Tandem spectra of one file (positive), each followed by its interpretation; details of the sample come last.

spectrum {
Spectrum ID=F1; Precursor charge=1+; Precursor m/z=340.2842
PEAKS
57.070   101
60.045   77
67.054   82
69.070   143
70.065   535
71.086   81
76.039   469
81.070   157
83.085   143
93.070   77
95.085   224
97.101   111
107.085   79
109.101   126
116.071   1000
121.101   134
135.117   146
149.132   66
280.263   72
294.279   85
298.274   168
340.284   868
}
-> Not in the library, but it fragments like FA 18:1 amide of valine offset by -42.0470 = -C3H6. Likely C20H37NO3, observed as [M+H]+. The formula is firmer than the structure. Eluted at 465 s.

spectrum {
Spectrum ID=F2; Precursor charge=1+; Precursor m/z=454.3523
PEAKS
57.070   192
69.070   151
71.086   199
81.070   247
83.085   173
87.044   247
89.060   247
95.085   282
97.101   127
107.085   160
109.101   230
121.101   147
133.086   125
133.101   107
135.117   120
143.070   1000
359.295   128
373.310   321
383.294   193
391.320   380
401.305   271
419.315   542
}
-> Ion C26H48NO5+, likely [M+NH4]+ of C26H44O5; structure open. Eluted at 458 s.
Candidates for C26H44O5 [M+NH4]+, with the chance of each: CCCCCCCCC=CCCCCCCCC=C1CC(CO)(COC(C)=O)OC1=O: 0.08; stolonic acid B, CCCCC=CC=CCCCCCCCCC1CCC(C2CCC(CC(=O)O)OO2)O1: 0.07; not listed: 0.85

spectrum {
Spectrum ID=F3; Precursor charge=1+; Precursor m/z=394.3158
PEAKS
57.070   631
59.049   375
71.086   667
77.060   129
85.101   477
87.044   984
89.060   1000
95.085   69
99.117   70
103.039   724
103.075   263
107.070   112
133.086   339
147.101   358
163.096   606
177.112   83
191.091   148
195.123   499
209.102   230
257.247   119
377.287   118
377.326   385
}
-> Ion C20H44NO6+, likely [M+NH4]+ of C20H40O6; structure open. Eluted at 439 s.
Candidates for C20H40O6 [M+NH4]+, with the chance of each: 2-[2-[2-(2-dodecoxyethoxy)ethoxy]ethoxy]acetic acid, CCCCCCCCCCCCOCCOCCOCCOCC(=O)O: 0.37; not listed: 0.63

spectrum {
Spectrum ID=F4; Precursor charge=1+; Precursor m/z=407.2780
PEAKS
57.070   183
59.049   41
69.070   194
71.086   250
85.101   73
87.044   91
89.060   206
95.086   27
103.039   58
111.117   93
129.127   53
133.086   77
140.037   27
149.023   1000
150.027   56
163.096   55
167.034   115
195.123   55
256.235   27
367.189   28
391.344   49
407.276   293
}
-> Ion C24H39O5+, likely [M+H]+ of C24H38O5; structure open. Eluted at 461 s.

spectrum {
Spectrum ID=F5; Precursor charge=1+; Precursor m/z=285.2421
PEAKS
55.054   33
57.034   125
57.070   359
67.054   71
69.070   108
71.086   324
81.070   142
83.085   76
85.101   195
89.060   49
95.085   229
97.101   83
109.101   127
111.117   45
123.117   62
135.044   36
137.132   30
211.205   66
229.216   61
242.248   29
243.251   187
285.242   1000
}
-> [M+H-H2O]+ of MG 14:0, C17H34O4; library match, given at the level the spectrum supports. Eluted at 444 s.

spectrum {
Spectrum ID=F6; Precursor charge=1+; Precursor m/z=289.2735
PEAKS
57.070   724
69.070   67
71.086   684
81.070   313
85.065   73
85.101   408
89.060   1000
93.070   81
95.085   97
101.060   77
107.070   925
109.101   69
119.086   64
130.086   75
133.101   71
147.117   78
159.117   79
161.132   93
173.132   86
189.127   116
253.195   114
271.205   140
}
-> Ion C17H37O3+, likely [M+H]+ of C17H36O3; structure open. Eluted at 467 s.
Candidates for C17H36O3 [M+H]+, with the chance of each: 2-(2-tridecoxyethoxy)ethanol, CCCCCCCCCCCCCOCCOCCO: 0.30; 2-[2-(11-methyldodecoxy)ethoxy]ethanol, CC(C)CCCCCCCCCCOCCOCCO: 0.04; not listed: 0.66

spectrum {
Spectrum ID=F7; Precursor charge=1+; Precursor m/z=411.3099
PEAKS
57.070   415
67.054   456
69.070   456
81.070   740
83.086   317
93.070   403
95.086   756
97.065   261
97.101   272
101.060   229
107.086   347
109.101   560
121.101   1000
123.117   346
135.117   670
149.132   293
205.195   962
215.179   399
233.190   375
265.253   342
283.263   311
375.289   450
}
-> Ion formula C24H43O5+; adduct and structure open. Eluted at 463 s.

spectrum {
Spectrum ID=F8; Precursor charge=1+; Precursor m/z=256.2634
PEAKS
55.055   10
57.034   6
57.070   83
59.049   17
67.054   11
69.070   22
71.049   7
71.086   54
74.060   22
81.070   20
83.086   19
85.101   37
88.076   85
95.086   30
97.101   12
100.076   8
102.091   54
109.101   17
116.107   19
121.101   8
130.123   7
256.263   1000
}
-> [M+H]+ of Palmitamide (C16H33NO); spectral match. CCCCCCCCCCCCCCCC(N)=O In shorthand, FA 16:0 amide. Branching and double-bond position are not determined by this spectrum. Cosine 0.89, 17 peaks. Eluted at 465 s.

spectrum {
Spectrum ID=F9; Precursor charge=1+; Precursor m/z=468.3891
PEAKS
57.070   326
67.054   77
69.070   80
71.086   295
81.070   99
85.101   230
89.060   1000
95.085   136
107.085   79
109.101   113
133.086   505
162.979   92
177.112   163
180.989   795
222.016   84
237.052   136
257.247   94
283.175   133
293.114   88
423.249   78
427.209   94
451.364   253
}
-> Ion C24H54NO7+, likely [M+NH4]+ of C24H50O7; structure open. Class: Organooxygen compounds. Eluted at 447 s.
Candidates for C24H50O7 [M+NH4]+, with the chance of each: Hexaethylene glycol monododecyl ether, CCCCCCCCCCCCOCCOCCOCCOCCOCCOCCO: 0.44; not listed: 0.56

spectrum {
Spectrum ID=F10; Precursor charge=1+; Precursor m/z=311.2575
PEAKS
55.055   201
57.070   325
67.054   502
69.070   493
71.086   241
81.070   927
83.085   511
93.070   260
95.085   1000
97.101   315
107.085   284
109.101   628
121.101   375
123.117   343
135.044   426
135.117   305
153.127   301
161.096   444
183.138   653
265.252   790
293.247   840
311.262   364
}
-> Ion formula C19H35O3+; adduct and structure open. Eluted at 442 s.

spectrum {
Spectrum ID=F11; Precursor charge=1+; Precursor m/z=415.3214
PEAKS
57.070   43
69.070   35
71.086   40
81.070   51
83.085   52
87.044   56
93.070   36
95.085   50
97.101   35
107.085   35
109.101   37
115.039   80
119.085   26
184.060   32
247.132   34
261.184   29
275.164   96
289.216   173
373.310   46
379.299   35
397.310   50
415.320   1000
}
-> Ion formula probably C27H43O3+. Eluted at 441 s.

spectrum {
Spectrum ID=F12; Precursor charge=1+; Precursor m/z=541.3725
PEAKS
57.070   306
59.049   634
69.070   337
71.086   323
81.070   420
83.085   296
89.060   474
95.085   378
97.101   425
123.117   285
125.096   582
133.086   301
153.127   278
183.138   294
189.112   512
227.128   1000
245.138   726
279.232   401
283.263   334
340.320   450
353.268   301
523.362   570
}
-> Ion formula probably C30H53O8+. Eluted at 446 s.

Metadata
Source given for the study: built environment
Instrument: Q Exactive
Preparation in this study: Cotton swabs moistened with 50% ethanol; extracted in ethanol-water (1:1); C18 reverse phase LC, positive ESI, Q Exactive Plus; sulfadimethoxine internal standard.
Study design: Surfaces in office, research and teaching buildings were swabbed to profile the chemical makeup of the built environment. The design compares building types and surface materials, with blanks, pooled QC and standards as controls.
Surface location: stair_handrail
Setting: office building
Method: C18 positive ESI Q Exactive Plus
Material: metal surface swab
Extract: 50% ethanol
Data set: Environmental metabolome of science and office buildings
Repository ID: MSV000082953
